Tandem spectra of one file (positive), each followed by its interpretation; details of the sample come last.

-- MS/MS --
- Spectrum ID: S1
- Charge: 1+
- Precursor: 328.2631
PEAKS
328.2633: 100% = C22H34NO+ (precursor)
246.1846: 2%
192.1384: 2% = C12H18NO+
180.1386: 2% = C11H18NO+
173.1328: 3% = C13H17+
166.1230: 4% = C10H16NO+
161.1322: 3% = C12H17+
159.1170: 4% = C12H15+
152.1070: 3% = C9H14NO+
147.1168: 2% = C11H15+
145.1012: 3% = C11H13+
138.0910: 4% = C8H12NO+
133.1012: 5% = C10H13+
131.0856: 5% = C10H11+
126.0912: 2% = C7H12NO+
125.0835: 2%
124.0758: 3% = C7H10NO+
121.1013: 4% = C9H13+
119.0856: 7% = C9H11+
117.0702: 4% = C9H9+
110.0967: 3% = C7H12N+
109.1012: 3% = C8H13+
107.0860: 7% = C8H11+
105.0701: 5% = C8H9+
98.0605: 25% = C5H8NO+
95.0860: 10% = C7H11+
93.0703: 14% = C7H9+
91.0547: 9% = C7H7+
86.0606: 7% = C4H8NO+
85.0528: 3%
81.0704: 9% = C6H9+
79.0548: 10% = C6H7+
72.0450: 2% = C3H6NO+
69.0705: 5% = C5H9+
67.0550: 10% = C5H7+
55.0549: 3% = C4H7+
Call: Tentative composition C22H34NO+. Eluted at 833 s.

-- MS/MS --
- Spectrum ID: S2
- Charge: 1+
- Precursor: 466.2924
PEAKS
410.1854: 3%
376.9134: 3%
223.0629: 3%
184.0733: 100% = C5H15NO4P+
125.0001: 4% = C2H6O4P+
104.1074: 57% = C5H14NO+
86.0969: 13% = C5H12N+
75.0930: 3%
60.0815: 4%
Call: Lipid: LPC 14:1 (C22H44NO7P, [M+H]+). Double-bond position and branching are not determined. Eluted at 834 s.

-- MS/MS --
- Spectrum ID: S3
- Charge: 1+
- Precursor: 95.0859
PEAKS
95.0859: 100% = C7H11+ (precursor)
93.0704: 13%
91.0548: 2%
81.0337: 1%
72.0285: 3%
67.0549: 72% = C5H7+
65.0392: 3% = C5H5+
63.0230: 1%
55.0550: 20% = C4H7+
53.0394: 3% = C4H5+
Call: Composition C7H11+; not identified further. Eluted at 834 s.
Possible structures for C7H12O [M+H-H2O]+ (probability): 2E,4Z-Heptadien-1-ol, CCC=CC=CCO (0.13); other (0.87)

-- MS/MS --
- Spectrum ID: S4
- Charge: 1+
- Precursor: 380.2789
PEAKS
380.2807: 7% = C22H38NO4+ (precursor)
362.2690: 100% = C22H36NO3+
348.2519: 3%
318.2445: 3%
294.2090: 3%
284.2589: 2%
243.2106: 2%
224.1290: 9% = C12H18NO3+
203.1806: 3%
184.0977: 7% = C9H14NO3+
184.0744: 7%
144.0663: 3%
140.0521: 2%
121.1018: 3%
119.0859: 2%
109.1021: 5% = C8H13+
107.0861: 2%
102.0553: 46% = C4H8NO2+
95.0863: 8% = C7H11+
92.0303: 5%
85.9573: 2%
81.0706: 11% = C6H9+
69.0708: 9% = C5H9+
56.0504: 7% = C3H6N+
Call: Composition C22H38NO4+; not identified further. Eluted at 835 s.

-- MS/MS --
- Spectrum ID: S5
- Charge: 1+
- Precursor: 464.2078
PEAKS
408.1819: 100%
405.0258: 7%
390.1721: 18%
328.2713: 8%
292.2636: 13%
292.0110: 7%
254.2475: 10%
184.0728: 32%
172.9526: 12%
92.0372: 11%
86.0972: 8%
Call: No annotation. Eluted at 835 s.

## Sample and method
Sample origin: Caenorhabditis elegans
Instrument: Q Exactive HF
Study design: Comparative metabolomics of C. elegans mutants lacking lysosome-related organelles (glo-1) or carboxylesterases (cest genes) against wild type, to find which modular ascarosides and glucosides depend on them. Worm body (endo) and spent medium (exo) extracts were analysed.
Run details: method: MS2 acquisition: top5; genotype: wild type (N2); material: worm body (endo-metabolome)
Dataset: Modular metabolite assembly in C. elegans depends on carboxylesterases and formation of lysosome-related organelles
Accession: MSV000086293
